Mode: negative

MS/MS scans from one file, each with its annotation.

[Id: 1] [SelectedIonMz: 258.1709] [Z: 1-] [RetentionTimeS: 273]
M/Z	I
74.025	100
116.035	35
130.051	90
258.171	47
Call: Likely formula C13H25NO4 ([M-H]-, ion C13H24NO4-). Likely class: Carboxylic acids and derivatives. Confidence 0.99.
Chance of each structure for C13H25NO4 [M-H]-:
3-hydroxyundecanoyl glycine, CCCCCCCCC(O)CC(=O)NCC(=O)O (in silico) 0.11
other 0.89
Annotated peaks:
74.025 C2H4NO2-
116.035 C4H6NO3-
130.051 C5H8NO3-
258.171 C13H24NO4- (precursor)

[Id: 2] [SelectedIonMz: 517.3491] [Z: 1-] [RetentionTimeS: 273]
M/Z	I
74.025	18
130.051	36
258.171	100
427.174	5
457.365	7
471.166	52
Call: Ion formula C26H49N2O8-; adduct and structure open. Likely class: Carboxylic acids and derivatives. Confidence 0.98.
Annotated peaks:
74.025 C2H4NO2-
130.051 C5H8NO3-
258.171 C13H24NO4-

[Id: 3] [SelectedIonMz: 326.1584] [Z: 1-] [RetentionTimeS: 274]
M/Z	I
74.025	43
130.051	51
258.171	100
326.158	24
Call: Likely formula C13H25NO4 ([M-H+HCOONa]-, ion C14H25NNaO6-). Likely class: Carboxylic acids and derivatives. Another ion of the same compound would help confirm this. Confidence 0.92.
Annotated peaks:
74.025 C2H4NO2-
130.051 C5H8NO3-
258.171 C13H24NO4- (loss of CHNaO2)
326.158 C14H25NNaO6- (precursor)

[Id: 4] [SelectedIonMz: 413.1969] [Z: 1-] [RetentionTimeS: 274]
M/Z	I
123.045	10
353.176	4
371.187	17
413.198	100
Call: Ion formula C24H29O6-; adduct and structure open. Confidence 0.99.
Annotated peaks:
123.045 C7H7O2-
353.176 C22H25O4- (loss of C2H4O2)
371.187 C22H27O5- (loss of C2H2O)
413.198 C24H29O6- (precursor)

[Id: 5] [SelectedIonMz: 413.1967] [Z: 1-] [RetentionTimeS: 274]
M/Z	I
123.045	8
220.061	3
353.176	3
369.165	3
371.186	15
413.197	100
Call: Ion formula C24H29O6-; adduct and structure open. Confidence 0.99.
Annotated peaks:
123.045 C7H7O2-
353.176 C22H25O4- (loss of C2H4O2)
371.186 C22H27O5- (loss of C2H2O)
413.197 C24H29O6- (precursor)

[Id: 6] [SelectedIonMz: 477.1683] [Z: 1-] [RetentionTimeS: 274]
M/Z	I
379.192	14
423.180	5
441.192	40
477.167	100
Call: Ion formula C25H30ClO7-; adduct and structure open. Confidence 0.97.
Annotated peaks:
379.192 C24H27O4- (loss of CH3ClO3)
441.192 C25H29O7- (loss of HCl)
477.167 C25H30ClO7- (precursor)

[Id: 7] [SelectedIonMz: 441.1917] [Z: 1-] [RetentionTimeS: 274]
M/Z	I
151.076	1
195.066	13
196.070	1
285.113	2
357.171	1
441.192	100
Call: Ion formula C25H29O7-; adduct and structure open. Confidence 0.99.
Annotated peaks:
151.076 C9H11O2-
195.066 C10H11O4-
285.113 C17H17O4-
357.171 C21H25O5- (loss of C4H4O2)
441.192 C25H29O7- (precursor)

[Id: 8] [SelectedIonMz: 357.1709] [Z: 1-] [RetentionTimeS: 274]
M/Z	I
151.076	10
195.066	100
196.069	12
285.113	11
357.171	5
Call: Likely formula C21H26O5 ([M-H]-, ion C21H25O5-). Confidence 0.97.
Annotated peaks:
151.076 C9H11O2-
195.066 C10H11O4-
285.113 C17H17O4- (loss of C4H8O)
357.171 C21H25O5- (precursor)

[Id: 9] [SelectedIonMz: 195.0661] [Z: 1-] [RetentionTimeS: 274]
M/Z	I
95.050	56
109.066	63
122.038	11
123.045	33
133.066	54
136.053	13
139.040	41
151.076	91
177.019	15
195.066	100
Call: Ion formula C10H11O4-; adduct and structure open. Confidence 1.00.
Annotated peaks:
95.050 C6H7O-
109.066 C7H9O- (loss of C3H2O3)
122.038 C7H6O2-•
123.045 C7H7O2- (loss of C3H4O2)
133.066 C9H9O- (loss of CH2O3)
136.053 C8H8O2-•
139.040 C7H7O3- (loss of C3H4O)
151.076 C9H11O2- (loss of CO2)
195.066 C10H11O4- (precursor)

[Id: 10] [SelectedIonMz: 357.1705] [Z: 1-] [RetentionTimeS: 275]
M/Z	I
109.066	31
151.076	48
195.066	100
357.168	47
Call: Likely formula C21H26O5 ([M-H]-, ion C21H25O5-). Confidence 0.93.
Annotated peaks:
109.066 C7H9O-
151.076 C9H11O2-
195.066 C10H11O4-
357.168 C21H25O5- (precursor)

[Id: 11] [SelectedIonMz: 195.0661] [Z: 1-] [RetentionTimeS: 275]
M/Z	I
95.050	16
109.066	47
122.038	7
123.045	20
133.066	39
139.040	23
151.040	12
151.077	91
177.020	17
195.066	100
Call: Ion formula C10H11O4-; adduct and structure open. Confidence 1.00.
Annotated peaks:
95.050 C6H7O-
109.066 C7H9O- (loss of C3H2O3)
123.045 C7H7O2- (loss of C3H4O2)
133.066 C9H9O- (loss of CH2O3)
139.040 C7H7O3- (loss of C3H4O)
151.040 C8H7O3- (loss of C2H4O)
151.077 C9H11O2- (loss of CO2)
195.066 C10H11O4- (precursor)

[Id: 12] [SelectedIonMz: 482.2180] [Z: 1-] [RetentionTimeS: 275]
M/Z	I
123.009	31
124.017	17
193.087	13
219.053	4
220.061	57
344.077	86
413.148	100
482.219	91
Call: Best ion formula, uncertain: C27H32NO7-. Confidence 0.50.
Annotated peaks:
124.017 C6H4O3-•
193.087 C11H13O3-
220.061 C11H10NO4-
344.077 C17H14NO7-
413.148 C22H23NO7-•
482.219 C27H32NO7- (precursor)

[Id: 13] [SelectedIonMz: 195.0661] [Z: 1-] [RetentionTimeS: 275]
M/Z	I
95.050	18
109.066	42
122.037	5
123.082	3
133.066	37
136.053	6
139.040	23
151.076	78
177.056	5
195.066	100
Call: Ion formula C10H11O4-; adduct and structure open. Confidence 1.00.
Annotated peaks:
95.050 C6H7O-
109.066 C7H9O- (loss of C3H2O3)
123.082 C8H11O- (loss of C2O3)
133.066 C9H9O- (loss of CH2O3)
139.040 C7H7O3- (loss of C3H4O)
151.076 C9H11O2- (loss of CO2)
177.056 C10H9O3- (loss of H2O)
195.066 C10H11O4- (precursor)

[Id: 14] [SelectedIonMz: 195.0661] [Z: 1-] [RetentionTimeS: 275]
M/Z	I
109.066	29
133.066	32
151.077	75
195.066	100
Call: Likely formula C10H12O4 ([M-H]-, ion C10H11O4-). Confidence 0.99.
Annotated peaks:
109.066 C7H9O- (loss of C3H2O3)
133.066 C9H9O- (loss of CH2O3)
151.077 C9H11O2- (loss of CO2)
195.066 C10H11O4- (precursor)

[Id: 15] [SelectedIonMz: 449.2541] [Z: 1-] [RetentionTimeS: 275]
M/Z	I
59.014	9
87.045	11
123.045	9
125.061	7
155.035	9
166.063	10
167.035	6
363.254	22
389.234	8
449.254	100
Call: Best ion formula, uncertain: C25H37O7-. Confidence 0.68.
Annotated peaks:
59.014 C2H3O2-
87.045 C4H7O2-
123.045 C7H7O2-
125.061 C7H9O2-
155.035 C7H7O4-
166.063 C9H10O3-•
167.035 C8H7O4-
363.254 C22H35O4- (loss of C3H2O3)
389.234 C23H33O5- (loss of C2H4O2)
449.254 C25H37O7- (precursor)

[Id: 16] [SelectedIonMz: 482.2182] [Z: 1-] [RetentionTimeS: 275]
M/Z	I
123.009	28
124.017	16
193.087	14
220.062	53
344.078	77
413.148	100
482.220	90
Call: Best ion formula, uncertain: C27H32NO7-. Confidence 0.50.
Annotated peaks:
124.017 C6H4O3-•
193.087 C11H13O3-
220.062 C11H10NO4-
344.078 C17H14NO7-
413.148 C22H23NO7-•
482.220 C27H32NO7- (precursor)

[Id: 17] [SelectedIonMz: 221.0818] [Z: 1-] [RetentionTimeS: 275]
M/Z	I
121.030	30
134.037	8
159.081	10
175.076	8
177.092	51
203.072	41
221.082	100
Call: Ion formula C12H13O4-; adduct and structure open. Confidence 1.00.
Annotated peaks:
121.030 C7H5O2-
134.037 C8H6O2-•
159.081 C11H11O- (loss of CH2O3)
175.076 C11H11O2- (loss of CH2O2)
177.092 C11H13O2- (loss of CO2)
203.072 C12H11O3- (loss of H2O)
221.082 C12H13O4- (precursor)

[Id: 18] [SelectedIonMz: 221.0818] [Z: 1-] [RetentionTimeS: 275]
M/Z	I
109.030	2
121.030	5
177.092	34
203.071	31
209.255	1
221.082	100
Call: Ion formula C12H13O4-; adduct and structure open. Confidence 1.00.
Annotated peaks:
109.030 C6H5O2-
121.030 C7H5O2-
177.092 C11H13O2- (loss of CO2)
203.071 C12H11O3- (loss of H2O)
221.082 C12H13O4- (precursor)

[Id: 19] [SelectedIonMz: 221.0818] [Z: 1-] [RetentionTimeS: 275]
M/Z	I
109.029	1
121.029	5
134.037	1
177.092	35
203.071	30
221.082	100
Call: Ion formula C12H13O4-; adduct and structure open. Confidence 1.00.
Annotated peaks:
109.029 C6H5O2-
121.029 C7H5O2-
177.092 C11H13O2- (loss of CO2)
203.071 C12H11O3- (loss of H2O)
221.082 C12H13O4- (precursor)

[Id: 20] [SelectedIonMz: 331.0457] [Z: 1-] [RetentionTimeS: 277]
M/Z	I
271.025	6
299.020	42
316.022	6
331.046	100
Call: Ion formula C16H11O8-; adduct and structure open. Confidence 1.00.
Annotated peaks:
316.022 C15H8O8-•
331.046 C16H11O8- (precursor)

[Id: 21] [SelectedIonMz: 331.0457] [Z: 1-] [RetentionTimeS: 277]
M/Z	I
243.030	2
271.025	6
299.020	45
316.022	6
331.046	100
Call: Ion formula C16H11O8-; adduct and structure open. Confidence 1.00.
Annotated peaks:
243.030 C13H7O5- (loss of C3H4O3)
316.022 C15H8O8-•
331.046 C16H11O8- (precursor)

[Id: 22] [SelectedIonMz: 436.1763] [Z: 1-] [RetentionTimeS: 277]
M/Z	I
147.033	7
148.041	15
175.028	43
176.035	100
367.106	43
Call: Ion formula C25H26NO6-; adduct and structure open. Confidence 0.92.
Annotated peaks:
148.041 C8H6NO2-
175.028 C9H5NO3-•
176.035 C9H6NO3-
367.106 C20H17NO6-•

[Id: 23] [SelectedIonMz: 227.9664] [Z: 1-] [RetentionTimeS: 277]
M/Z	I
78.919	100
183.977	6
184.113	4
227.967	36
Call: Likely formula C8H8BrNO2 ([M-H]-, ion C8H7BrNO2-). Confidence 0.99.
Annotated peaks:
78.919 Br-
183.977 C7H7BrN- (loss of CO2)
227.967 C8H7BrNO2- (precursor)

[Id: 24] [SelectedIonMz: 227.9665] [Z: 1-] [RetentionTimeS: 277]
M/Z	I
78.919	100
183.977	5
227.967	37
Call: Likely formula C8H8BrNO2 ([M-H]-, ion C8H7BrNO2-). Confidence 0.99.
Annotated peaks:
78.919 Br-
183.977 C7H7BrN- (loss of CO2)
227.967 C8H7BrNO2- (precursor)

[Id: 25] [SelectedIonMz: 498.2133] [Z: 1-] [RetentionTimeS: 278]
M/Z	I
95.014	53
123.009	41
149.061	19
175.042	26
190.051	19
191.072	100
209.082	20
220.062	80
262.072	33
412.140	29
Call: Best ion formula, uncertain: C27H32NO8-. Confidence 0.73.
Chance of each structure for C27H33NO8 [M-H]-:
COC(=O)C1C(=O)C2=C(CC1C)NC(C)=C(C(=O)OC1CCCC1)C2c1cc(OC)c(O)c(OC)c1 0.12
other 0.88
Annotated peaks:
95.014 C5H3O2-
149.061 C9H9O2-
190.051 C10H8NO3-
191.072 C11H11O3-
209.082 C11H13O4-
220.062 C11H10NO4-
262.072 C13H12NO5-
412.140 C22H22NO7- (loss of C5H10O)

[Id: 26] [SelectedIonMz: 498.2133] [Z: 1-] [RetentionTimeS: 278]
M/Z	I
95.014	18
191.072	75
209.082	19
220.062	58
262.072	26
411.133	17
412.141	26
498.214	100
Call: Best ion formula, uncertain: C27H32NO8-. Confidence 0.73.
Chance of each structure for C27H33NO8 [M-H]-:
COC(=O)C1C(=O)C2=C(CC1C)NC(C)=C(C(=O)OC1CCCC1)C2c1cc(OC)c(O)c(OC)c1 0.12
other 0.88
Annotated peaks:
95.014 C5H3O2-
191.072 C11H11O3-
209.082 C11H13O4-
220.062 C11H10NO4-
262.072 C13H12NO5-
411.133 C22H21NO7-•
412.141 C22H22NO7- (loss of C5H10O)
498.214 C27H32NO8- (precursor)

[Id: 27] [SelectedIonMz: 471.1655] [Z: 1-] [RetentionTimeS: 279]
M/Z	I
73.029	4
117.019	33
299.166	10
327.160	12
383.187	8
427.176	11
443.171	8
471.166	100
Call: Ion formula C25H27O9-; adduct and structure open. Confidence 0.94.
Annotated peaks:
73.029 C3H5O2-
117.019 C4H5O4-
299.166 C19H23O3-
327.160 C20H23O4-
383.187 C23H27O5- (loss of C2O4)
427.176 C24H27O7- (loss of CO2)
443.171 C24H27O8- (loss of CO)
471.166 C25H27O9- (precursor)

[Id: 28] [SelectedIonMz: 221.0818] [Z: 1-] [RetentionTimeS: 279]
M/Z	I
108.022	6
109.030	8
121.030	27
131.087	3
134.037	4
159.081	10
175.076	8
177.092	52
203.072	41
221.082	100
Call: Ion formula C12H13O4-; adduct and structure open. Confidence 1.00.
Annotated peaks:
108.022 C6H4O2-•
109.030 C6H5O2-
121.030 C7H5O2-
131.087 C10H11- (loss of C2H2O4)
159.081 C11H11O- (loss of CH2O3)
175.076 C11H11O2- (loss of CH2O2)
177.092 C11H13O2- (loss of CO2)
203.072 C12H11O3- (loss of H2O)
221.082 C12H13O4- (precursor)

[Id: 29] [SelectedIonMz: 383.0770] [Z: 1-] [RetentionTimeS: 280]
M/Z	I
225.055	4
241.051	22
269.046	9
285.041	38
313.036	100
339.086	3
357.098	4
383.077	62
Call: Ion formula C20H15O8-; adduct and structure open. Confidence 0.97.
Annotated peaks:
241.051 C14H9O4-
269.046 C15H9O5-
285.041 C15H9O6- (loss of C5H6O2)
313.036 C16H9O7- (loss of C4H6O)
383.077 C20H15O8- (precursor)

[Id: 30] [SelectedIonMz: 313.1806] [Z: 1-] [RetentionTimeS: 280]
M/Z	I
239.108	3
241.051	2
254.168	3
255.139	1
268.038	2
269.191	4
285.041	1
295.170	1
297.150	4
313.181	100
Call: Ion formula C20H25O3-; adduct and structure open. Confidence 1.00.
Annotated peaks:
239.108 C16H15O2- (loss of C4H10O)
254.168 C18H22O-•
255.139 C17H19O2- (loss of C3H6O)
269.191 C19H25O- (loss of CO2)
295.170 C20H23O2- (loss of H2O)
297.150 C19H21O3- (loss of CH4)
313.181 C20H25O3- (precursor)
